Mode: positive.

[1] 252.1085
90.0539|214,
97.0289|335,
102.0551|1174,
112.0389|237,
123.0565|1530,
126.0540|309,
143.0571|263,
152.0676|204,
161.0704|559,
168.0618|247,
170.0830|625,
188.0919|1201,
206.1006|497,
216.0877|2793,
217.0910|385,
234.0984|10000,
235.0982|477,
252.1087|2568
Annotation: Peaks explained: 234.0984 C9H16NO6+, 216.0877 C9H14NO5+. Likely formula C9H17NO7 ([M+H]+, ion C9H18NO7+). Likely class: Carboxylic acids and derivatives. Estimated probability 0.97. Observed at 0.3 min.
Chance of each structure for C9H17NO7 [M+H]+: N-(1-Deoxy-1-fructosyl)alanine, CC(NCC1(O)OC(CO)C(O)C1O)C(=O)O 21%; N-(1-deoxy-fructopyranos-1-yl)-alanine betaine, CC(NCC1(O)OCC(O)C(O)C1O)C(=O)O 16%; CC(NC(C=O)C(O)C(O)C(O)CO)C(=O)O 14%; CC(NCC(=O)C(O)C(O)C(O)CO)C(=O)O 4%; not listed 45%

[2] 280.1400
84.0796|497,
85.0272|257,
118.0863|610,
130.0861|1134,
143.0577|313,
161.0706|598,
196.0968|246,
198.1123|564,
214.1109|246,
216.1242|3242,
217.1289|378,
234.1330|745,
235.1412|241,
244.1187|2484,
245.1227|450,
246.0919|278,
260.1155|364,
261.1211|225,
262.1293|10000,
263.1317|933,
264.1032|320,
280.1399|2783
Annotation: Likely formula C11H21NO7 ([M+H]+, ion C11H22NO7+). Estimated probability 0.96. Observed at 0.4 min.
Chance of each structure for C11H21NO7 [M+H]+: N-(1-Deoxy-1-fructosyl)valine, CC(C)C(NCC1(O)OC(CO)C(O)C1O)C(=O)O 15%; CC(C)C(NCC(=O)C(O)C(O)C(O)CO)C(=O)O 8%; N-(1-deoxy-fructopyranos-1-yl)-valine betaine, CC(C)C(NCC1(O)OCC(O)C(O)C1O)C(=O)O 7%; not listed 70%

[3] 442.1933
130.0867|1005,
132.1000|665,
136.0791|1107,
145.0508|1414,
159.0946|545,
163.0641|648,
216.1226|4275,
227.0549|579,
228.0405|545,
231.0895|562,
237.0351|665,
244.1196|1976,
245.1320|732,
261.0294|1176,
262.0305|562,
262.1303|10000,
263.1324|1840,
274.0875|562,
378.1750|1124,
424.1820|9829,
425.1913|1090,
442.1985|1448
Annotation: Assigned ions: 424.1820 C17H30NO11+, 378.1750 C16H28NO9+, 262.1303 C11H20NO6+, 244.1196 C11H18NO5+, 216.1226 C10H18NO4+, 145.0508 C6H9O4+. Likely formula C17H31NO12 ([M+H]+, ion C17H32NO12+). Estimated probability 0.94. Observed at 0.5 min.

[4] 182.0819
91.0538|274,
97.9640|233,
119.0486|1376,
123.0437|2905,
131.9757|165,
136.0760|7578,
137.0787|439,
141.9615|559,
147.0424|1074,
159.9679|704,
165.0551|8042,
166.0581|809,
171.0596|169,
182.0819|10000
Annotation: [M+H]+ of Tyrosine (C9H11NO3); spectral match. NC(Cc1ccc(O)cc1)C(=O)O. Observed at 0.5 min.

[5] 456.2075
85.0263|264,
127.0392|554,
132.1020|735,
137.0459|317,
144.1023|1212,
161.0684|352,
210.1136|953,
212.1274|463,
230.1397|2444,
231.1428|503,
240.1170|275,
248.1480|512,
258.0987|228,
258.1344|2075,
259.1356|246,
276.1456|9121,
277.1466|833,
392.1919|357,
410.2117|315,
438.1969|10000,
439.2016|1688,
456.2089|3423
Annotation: Likely formula C18H33NO12 ([M+H]+, ion C18H34NO12+). Estimated probability 0.96. Observed at 0.7 min.
Chance of each structure for C18H33NO12 [M+H]+: CC(C)CC(NCC1(O)OCC(O)C(OC2OC(CO)C(O)C(O)C2O)C1O)C(=O)O 30%; CC(C)CC(NCC1(O)OC(CO)C(OC2OC(CO)C(O)C(O)C2O)C1O)C(=O)O 20%; not listed 50%

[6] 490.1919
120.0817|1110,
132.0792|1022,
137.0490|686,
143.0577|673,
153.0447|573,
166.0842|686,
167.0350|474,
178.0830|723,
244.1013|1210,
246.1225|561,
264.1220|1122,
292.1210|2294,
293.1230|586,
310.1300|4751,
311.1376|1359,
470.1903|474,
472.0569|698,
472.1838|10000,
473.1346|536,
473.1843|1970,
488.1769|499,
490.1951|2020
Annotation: Fragments: 472.1838 C21H30NO11+, 310.1300 C15H20NO6+, 292.1210 C15H18NO5+, 264.1220 C14H18NO4+, 244.1013 C7H18NO8+, 120.0817 C8H10N+. Likely formula C21H31NO12 ([M+H]+, ion C21H32NO12+). Estimated probability 0.95. Observed at 0.8 min.
Chance of each structure for C21H31NO12 [M+H]+: O=C(O)C(Cc1ccccc1)NCC1(O)OCC(O)C(OC2OC(CO)C(O)C(O)C2O)C1O 30%; O=C(O)C(Cc1ccccc1)NCC1(O)OC(CO)C(OC2OC(CO)C(O)C(O)C2O)C1O (in silico) 5%; not listed 65%

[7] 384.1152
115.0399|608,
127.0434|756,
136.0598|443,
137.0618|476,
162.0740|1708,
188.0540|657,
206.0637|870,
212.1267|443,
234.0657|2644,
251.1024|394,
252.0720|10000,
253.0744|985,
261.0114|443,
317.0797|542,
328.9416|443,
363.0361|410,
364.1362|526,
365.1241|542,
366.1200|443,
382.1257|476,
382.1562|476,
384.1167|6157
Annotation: Tentative: S-N6-succinyladenosine (C14H17N5O8, [M+H]+), O=C(O)CC(Nc1ncnc2c1ncn2C1OC(CO)C(O)C1O)C(=O)O, or a close isomer. Observed at 1.1 min.

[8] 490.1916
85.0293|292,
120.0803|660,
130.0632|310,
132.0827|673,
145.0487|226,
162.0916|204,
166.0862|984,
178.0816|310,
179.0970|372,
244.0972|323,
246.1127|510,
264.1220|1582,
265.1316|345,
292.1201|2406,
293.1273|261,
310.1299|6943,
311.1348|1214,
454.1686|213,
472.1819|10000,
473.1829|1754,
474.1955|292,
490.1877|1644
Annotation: Assigned ions: 472.1819 C21H30NO11+, 310.1299 C15H20NO6+, 292.1201 C15H18NO5+. Likely formula C21H31NO12 ([M+H]+, ion C21H32NO12+). Estimated probability 0.99. Observed at 1.2 min.
Chance of each structure for C21H31NO12 [M+H]+: O=C(O)C(Cc1ccccc1)NCC1(O)OCC(O)C(OC2OC(CO)C(O)C(O)C2O)C1O 30%; O=C(O)C(Cc1ccccc1)NCC1(O)OC(CO)C(OC2OC(CO)C(O)C(O)C2O)C1O (in silico) 5%; not listed 65%

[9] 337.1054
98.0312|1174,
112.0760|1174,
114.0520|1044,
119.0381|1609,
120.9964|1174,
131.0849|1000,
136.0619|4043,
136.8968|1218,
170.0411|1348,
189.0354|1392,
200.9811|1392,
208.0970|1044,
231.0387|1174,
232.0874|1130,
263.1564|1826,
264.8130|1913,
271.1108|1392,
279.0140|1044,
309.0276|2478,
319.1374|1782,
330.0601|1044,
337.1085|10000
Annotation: Unassigned. Observed at 1.2 min.

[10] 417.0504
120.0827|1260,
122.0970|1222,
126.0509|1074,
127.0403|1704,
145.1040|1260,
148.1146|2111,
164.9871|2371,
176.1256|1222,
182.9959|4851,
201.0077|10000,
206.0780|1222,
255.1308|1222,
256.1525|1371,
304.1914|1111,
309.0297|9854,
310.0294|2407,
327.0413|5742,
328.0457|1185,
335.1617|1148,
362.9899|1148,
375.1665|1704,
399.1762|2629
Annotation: No annotation. Observed at 1.3 min.

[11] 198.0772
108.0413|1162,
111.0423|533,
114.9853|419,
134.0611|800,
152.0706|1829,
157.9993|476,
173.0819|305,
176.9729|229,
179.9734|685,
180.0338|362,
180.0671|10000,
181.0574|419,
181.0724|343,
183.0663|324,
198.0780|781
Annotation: Likely formula C9H11NO4 ([M+H]+, ion C9H12NO4+). Estimated probability 0.94. Observed at 2.5 min.
Chance of each structure for C9H11NO4 [M+H]+: 2-[2-formyl-5-(hydroxymethyl)pyrrol-1-yl]propanoic acid, CC(C(=O)O)n1c(C=O)ccc1CO (in silico) 7%; alapyridaine, CC(C(=O)[O-])[n+]1cc(O)ccc1CO 4%; not listed 89%

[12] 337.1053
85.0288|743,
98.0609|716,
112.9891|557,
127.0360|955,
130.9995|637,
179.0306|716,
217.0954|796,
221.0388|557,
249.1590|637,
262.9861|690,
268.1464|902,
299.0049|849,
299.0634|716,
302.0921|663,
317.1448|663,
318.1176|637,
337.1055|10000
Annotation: Unknown. Observed at 3.0 min.

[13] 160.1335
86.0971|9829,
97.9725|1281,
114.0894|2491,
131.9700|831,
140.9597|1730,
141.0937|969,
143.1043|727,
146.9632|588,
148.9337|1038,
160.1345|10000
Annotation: Composition C8H18NO2+; not identified further. Likely class: Carboxylic acids and derivatives. Estimated probability 1.00. Observed at 3.4 min.

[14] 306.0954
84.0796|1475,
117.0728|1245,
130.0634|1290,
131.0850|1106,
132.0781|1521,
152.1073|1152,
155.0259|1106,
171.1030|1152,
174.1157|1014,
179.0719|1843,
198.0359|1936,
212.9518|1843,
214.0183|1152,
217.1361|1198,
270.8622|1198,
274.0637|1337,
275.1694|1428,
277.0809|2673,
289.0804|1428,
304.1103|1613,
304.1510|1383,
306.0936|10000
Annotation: Unassigned. Observed at 4.0 min.

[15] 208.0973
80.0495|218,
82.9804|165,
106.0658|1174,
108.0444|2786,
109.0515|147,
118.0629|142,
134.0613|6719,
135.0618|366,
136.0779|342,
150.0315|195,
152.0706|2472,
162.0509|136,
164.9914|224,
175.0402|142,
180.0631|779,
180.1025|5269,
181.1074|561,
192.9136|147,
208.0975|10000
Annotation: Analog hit: 3-[5-acetyl-4-(carboxymethyl)-1H-pyrrol-3-yl]propanoic acid | CC(=O)c1[nH]cc(CCC(=O)O)c1CC(=O)O | [M+H-H2O]+ | delta -13.9793 | +H2 -O. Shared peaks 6, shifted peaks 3. That gives C11H14NO3+. The scaffold is a hypothesis. Observed at 4.2 min.

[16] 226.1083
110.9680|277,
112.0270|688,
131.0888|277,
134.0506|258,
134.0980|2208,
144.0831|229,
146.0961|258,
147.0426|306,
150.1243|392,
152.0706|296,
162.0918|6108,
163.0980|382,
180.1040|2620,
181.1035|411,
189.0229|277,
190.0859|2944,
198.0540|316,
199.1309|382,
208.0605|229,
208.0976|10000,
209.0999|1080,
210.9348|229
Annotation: Likely formula C11H15NO4 ([M+H]+, ion C11H16NO4+). Estimated probability 0.96. Observed at 4.2 min.

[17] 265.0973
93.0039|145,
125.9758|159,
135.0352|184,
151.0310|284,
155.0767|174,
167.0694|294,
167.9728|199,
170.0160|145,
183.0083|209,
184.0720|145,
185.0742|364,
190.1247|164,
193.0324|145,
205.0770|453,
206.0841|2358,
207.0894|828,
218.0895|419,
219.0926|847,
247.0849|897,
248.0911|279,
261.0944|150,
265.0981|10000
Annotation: Main product ions: 219.0926 C15H11N2+, 205.0770 C14H9N2+. Likely formula C16H12N2O2 ([M+H]+, ion C16H13N2O2+). Estimated probability 0.94. Observed at 4.3 min.
Chance of each structure for C16H12N2O2 [M+H]+: Perlolyrine, OCc1ccc(-c2nccc3c2[nH]c2ccccc23)o1 47%; OCc1ccc(-c2nccc3[nH]c4ccccc4c23)o1 9%; [2-(9H-pyrido[3,4-b]indol-1-yl)furan-3-yl]methanol, OCc1ccoc1-c1nccc2c1[nH]c1ccccc12 7%; not listed 37%

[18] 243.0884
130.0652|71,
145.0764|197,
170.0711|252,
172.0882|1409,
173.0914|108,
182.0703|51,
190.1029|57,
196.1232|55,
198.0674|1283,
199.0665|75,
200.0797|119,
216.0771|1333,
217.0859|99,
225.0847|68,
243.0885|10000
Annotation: Assigned ions: 216.0771 C11H10N3O2+, 198.0674 C11H8N3O+, 172.0882 C10H10N3+, 170.0711 C10H8N3+. Putatively lumichrome (C12H10N4O2, [M+H]+): Cc1cc2nc3[nH]c(=O)[nH]c(=O)c3nc2cc1C. Class: Organoheterocyclic compounds > Pteridines and derivatives. Observed at 4.4 min.

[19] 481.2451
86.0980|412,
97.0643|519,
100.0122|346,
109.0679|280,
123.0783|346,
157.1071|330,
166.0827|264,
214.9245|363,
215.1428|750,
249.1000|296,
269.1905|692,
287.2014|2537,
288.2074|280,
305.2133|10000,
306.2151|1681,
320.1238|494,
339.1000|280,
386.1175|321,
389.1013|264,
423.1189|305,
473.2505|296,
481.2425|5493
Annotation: Fragment formulas: 305.2133 C19H29O3+, 287.2014 C19H27O2+, 269.1905 C19H25O+, 215.1428 C15H19O+, 97.0643 C6H9O+. Likely formula C25H36O9 ([M+H]+, ion C25H37O9+). Likely class: Steroids and steroid derivatives. Estimated probability 0.91. Observed at 4.6 min.

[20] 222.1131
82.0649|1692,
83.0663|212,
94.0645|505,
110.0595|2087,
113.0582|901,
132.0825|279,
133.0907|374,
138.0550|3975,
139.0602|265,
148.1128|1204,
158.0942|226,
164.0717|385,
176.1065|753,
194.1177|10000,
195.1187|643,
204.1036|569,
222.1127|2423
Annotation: Composition C12H16NO3+; not identified further. Estimated probability 1.00. Observed at 4.8 min.

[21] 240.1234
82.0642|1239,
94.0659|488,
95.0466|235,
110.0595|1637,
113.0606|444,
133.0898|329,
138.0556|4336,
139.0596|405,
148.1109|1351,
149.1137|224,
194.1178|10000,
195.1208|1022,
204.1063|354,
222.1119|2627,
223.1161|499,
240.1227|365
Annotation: Likely formula C12H17NO4 ([M+H]+, ion C12H18NO4+). Estimated probability 0.97. Observed at 4.8 min.

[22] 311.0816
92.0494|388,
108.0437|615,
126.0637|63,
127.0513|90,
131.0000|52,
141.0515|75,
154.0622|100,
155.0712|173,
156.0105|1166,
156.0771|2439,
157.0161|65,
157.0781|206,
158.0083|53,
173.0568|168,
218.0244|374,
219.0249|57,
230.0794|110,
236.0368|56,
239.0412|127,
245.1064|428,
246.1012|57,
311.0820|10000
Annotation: Peaks explained: 218.0244 C6H8N3O4S+, 156.0771 C6H10N3O2+, 108.0437 C6H6NO+, 92.0494 C6H6N+. [M+H]+ of C12H14N4O4S: Sulfadimethoxine, COc1cc(NS(=O)(=O)c2ccc(N)cc2)nc(OC)n1, or an isomer much like it. Likely class: Benzene and substituted derivatives. Estimated probability 0.99. Observed at 4.9 min.
Chance of each structure for C12H14N4O4S [M+H]+: Sulfadimethoxine, COc1cc(NS(=O)(=O)c2ccc(N)cc2)nc(OC)n1 39%; sulphamoprine, COc1cc(OC)nc(NS(=O)(=O)c2ccc(N)cc2)n1 9%; Sulfadoxine, COc1ncnc(NS(=O)(=O)c2ccc(N)cc2)c1OC 5%; not listed 47%

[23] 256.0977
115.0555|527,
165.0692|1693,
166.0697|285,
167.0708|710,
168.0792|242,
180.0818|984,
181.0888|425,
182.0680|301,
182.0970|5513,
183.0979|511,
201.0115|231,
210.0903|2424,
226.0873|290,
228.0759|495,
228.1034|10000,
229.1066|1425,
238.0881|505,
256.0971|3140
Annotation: Likely formula C15H13NO3 ([M+H]+, ion C15H14NO3+). Estimated probability 0.77. Observed at 4.9 min.
Chance of each structure for C15H13NO3 [M+H]+: O=Cc1ccc2n1C(Cc1ccccc1)C(=O)OC2 31%; not listed 69%

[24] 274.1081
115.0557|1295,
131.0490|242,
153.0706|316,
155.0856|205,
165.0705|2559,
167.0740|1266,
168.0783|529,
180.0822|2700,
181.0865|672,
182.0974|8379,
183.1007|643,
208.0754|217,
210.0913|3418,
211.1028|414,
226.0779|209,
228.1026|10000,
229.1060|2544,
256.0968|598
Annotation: Likely formula C15H15NO4 ([M+H]+, ion C15H16NO4+). Estimated probability 0.95. Observed at 4.9 min.

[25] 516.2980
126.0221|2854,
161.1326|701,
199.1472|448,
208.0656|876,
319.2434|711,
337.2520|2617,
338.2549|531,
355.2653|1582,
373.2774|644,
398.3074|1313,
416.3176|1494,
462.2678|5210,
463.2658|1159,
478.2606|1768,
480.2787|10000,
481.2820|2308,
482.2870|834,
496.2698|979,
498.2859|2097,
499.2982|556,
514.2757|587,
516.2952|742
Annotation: [M+H]+ of C26H45NO7S. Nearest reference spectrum taurohyocholic acid, CC(CCC(=O)NCCS(=O)(=O)O)C1CCC2C3C(O)C(O)C4CC(O)CCC4(C)C3CCC12C; the fit is partial, so an isomer is as likely. Compound class: Lipids and lipid-like molecules / Steroids and steroid derivatives. Observed at 5.0 min.

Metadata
Organism: Mus musculus
Acquired on: Bruker impact HD (Q-TOF)
Time: embryonic day 17.5
Material: maternal liver
Data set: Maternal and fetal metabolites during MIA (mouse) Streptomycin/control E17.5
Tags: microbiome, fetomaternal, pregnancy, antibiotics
